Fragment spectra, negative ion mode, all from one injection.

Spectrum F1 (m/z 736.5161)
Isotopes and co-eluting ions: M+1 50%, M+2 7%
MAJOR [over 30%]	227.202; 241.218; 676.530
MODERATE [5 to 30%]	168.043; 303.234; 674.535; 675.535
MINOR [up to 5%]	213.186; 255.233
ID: Fragments: 241.218 C15H29O2-, 227.202 C14H27O2-. Ion C38H75NO10P-, likely [M+HCOO]- of C37H74NO8P; structure open. Likely class: Glycerophospholipids. Estimated probability 0.94. RT 512 s. Energy setting: 25.

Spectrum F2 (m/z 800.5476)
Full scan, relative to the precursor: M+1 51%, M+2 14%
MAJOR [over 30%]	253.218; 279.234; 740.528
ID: Assigned ions: 740.528 C41H75NO8P-, 279.234 C18H31O2-, 253.218 C16H29O2-. [M+HCOO]- of PC 16:1_18:2, C42H78NO8P (rule-based lipid annotation). RT 518 s. Energy setting: 25.

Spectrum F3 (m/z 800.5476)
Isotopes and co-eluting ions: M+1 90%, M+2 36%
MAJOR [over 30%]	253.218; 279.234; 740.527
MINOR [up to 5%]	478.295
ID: Peaks explained: 740.527 C41H75NO8P-, 279.234 C18H31O2-, 253.218 C16H29O2-. Fragments are those of a phosphatidylcholine. Mass fits PC 16:1_18:2, C42H78NO8P, as [M+HCOO]-. RT 511 s. Energy setting: 25.

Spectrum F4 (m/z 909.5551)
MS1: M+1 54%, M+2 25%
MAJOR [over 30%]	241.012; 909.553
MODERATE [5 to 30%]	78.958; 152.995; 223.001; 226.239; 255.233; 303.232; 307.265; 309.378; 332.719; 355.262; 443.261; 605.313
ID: Fragment formulas: 307.265 C20H35O2-, 241.012 C6H10O8P-. [M-H]- of PI 20:2_20:4, C49H83O13P (rule-based lipid annotation). RT 515 s. Energy setting: 25.

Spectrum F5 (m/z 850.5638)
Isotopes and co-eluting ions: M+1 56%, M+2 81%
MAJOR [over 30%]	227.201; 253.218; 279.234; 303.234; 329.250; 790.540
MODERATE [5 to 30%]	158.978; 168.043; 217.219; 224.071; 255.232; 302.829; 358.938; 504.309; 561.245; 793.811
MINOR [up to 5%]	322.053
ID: Fragments: 790.540 C45H77NO8P-, 329.250 C22H33O2-, 253.218 C16H29O2-. Fragments are those of a phosphatidylcholine. Mass fits PC 38:6, C46H80NO8P, as [M+HCOO]-. RT 514 s. Energy setting: 25.

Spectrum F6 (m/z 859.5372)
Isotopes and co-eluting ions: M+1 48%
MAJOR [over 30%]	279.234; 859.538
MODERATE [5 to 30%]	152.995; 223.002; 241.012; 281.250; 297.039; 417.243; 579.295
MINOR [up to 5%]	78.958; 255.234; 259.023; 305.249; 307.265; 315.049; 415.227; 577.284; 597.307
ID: Main product ions: 281.250 C18H33O2-, 279.234 C18H31O2-, 241.012 C6H10O8P-. Level 3: PI 18:1_18:2 | C45H81O13P | [M-H]-. RT 516 s. Energy setting: 25.

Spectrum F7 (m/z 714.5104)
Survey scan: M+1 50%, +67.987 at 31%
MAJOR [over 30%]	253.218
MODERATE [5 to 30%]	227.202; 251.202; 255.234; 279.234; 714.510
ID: Fragments: 279.234 C18H31O2-, 255.234 C16H31O2-, 253.218 C16H29O2-, 251.202 C16H27O2-, 227.202 C14H27O2-. Ion formula C39H73NO8P-; adduct and structure open. Likely class: Glycerophospholipids. Estimated probability 1.00. RT 516 s. Energy setting: 25.

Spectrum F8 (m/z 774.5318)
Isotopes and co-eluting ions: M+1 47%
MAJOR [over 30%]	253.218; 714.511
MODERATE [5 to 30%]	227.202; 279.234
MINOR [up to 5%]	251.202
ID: Assigned ions: 714.511 C39H73NO8P-, 279.234 C18H31O2-, 253.218 C16H29O2-, 251.202 C16H27O2-, 227.202 C14H27O2-. Level 3: PC 16:1_16:1 | C40H76NO8P | [M+HCOO]-. RT 513 s. Energy setting: 25.

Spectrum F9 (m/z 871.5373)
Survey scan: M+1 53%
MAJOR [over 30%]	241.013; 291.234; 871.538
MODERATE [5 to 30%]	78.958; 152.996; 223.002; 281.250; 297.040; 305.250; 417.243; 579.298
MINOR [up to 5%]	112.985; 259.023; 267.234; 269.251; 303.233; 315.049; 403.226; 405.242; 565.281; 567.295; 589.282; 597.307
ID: Fragments: 291.234 C19H31O2-, 241.013 C6H10O8P-. Level 3: PI 18:1_19:3 | C46H81O13P | [M-H]-. Chain lengths come from the fragments; sn-positions and double-bond positions are open. RT 517 s. Energy setting: 25.

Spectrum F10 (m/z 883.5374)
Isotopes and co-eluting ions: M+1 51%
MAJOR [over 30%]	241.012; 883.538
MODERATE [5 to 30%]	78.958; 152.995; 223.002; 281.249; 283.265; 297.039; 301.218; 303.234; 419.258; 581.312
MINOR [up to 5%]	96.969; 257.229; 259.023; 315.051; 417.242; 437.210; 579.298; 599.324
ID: Assigned ions: 581.312 C27H50O11P-, 419.258 C21H40O6P-, 301.218 C20H29O2-, 283.265 C18H35O2-, 241.012 C6H10O8P-, 152.995 C3H6O5P-. PI 38:5, C47H81O13P, [M-H]-; phosphatidylinositol by its class-specific fragments. RT 517 s. Energy setting: 25.

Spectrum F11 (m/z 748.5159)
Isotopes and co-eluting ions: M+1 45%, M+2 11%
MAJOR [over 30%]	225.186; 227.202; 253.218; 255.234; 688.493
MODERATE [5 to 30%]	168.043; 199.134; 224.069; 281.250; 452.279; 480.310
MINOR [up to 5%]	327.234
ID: [M+HCOO]- of PC 30:1, C38H74NO8P (rule-based lipid annotation). RT 516 s. Energy setting: 25.

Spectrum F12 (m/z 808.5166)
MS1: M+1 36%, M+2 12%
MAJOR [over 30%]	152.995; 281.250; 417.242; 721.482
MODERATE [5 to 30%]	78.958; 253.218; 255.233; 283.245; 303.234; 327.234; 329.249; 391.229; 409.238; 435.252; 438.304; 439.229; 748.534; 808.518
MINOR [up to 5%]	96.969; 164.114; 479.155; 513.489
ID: Fragment formulas: 721.482 C41H70O8P-, 417.242 C21H38O6P-, 281.250 C18H33O2-, 152.995 C3H6O5P-. Level 3: PS 38:5 | C44H76NO10P | [M-H]-. RT 517 s. Energy setting: 25.

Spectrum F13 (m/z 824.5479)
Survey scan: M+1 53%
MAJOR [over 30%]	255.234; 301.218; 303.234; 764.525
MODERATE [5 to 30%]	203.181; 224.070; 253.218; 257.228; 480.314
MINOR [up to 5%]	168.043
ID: Main product ions: 764.525 C43H75NO8P-, 303.234 C20H31O2-, 301.218 C20H29O2-, 255.234 C16H31O2-. Level 3: PC 16:0_20:5 | C44H78NO8P | [M+HCOO]-. RT 514 s. Energy setting: 25.

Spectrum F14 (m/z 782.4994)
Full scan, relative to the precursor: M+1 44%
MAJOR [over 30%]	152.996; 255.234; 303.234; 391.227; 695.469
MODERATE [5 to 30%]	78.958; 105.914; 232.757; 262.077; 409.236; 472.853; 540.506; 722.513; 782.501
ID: Fragments: 391.227 C19H36O6P-, 303.234 C20H31O2-, 255.234 C16H31O2-. Lipid: PS 16:0_20:4 (C42H74NO10P, [M-H]-). Chain lengths come from the fragments; sn-positions and double-bond positions are open. RT 514 s. Energy setting: 25.

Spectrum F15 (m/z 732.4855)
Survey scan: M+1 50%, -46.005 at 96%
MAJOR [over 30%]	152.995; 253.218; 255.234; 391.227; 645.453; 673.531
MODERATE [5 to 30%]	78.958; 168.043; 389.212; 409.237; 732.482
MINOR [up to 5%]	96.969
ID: [M-H]- of PS 16:0_16:1, C38H72NO10P (rule-based lipid annotation). RT 514 s. Energy setting: 25.

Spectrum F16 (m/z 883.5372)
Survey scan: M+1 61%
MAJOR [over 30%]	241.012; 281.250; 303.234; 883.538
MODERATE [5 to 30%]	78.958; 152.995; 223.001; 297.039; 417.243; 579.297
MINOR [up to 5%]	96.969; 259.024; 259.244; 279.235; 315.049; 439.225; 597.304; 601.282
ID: Assigned ions: 417.243 C21H38O6P-, 303.234 C20H31O2-, 281.250 C18H33O2-, 241.012 C6H10O8P-. Fragments are those of a phosphatidylinositol. Mass fits PI 18:1_20:4, C47H81O13P, as [M-H]-. RT 511 s. Energy setting: 25.

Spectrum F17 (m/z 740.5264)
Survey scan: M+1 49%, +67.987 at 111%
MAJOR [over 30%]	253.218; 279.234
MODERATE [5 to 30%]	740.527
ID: Fragments: 279.234 C18H31O2-, 253.218 C16H29O2-. Ion C41H75NO8P-, likely [M-H]- of C41H76NO8P; structure open. Likely class: Glycerophospholipids. Estimated probability 1.00. RT 517 s. Energy setting: 25.

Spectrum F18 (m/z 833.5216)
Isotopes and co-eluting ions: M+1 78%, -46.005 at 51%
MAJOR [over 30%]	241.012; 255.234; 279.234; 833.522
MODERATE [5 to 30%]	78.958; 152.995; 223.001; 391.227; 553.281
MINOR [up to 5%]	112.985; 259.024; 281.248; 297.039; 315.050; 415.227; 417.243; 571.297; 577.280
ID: Fragment formulas: 279.234 C18H31O2-, 255.234 C16H31O2-. Head-group and chain ions give phosphatidylinositol: PI 16:0_18:2, C43H79O13P, [M-H]-. RT 516 s. Energy setting: 25.

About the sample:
Source: Homo sapiens
Instrument: ABI Sciex 6600 TripleTOF
Preparation in this study: Cells washed with PBS, extracted with cold methanol/acetonitrile (1:1), dried, redissolved in acetonitrile/water; HILIC (BEH Amide) with ammonium acetate/hydroxide and acetonitrile gradient; AB Sciex 6600 TripleTOF, positive and negative modes.
Material: Cultured cells
Strain: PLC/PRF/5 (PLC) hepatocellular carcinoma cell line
Genotype: circLARP2 knockout
Sample: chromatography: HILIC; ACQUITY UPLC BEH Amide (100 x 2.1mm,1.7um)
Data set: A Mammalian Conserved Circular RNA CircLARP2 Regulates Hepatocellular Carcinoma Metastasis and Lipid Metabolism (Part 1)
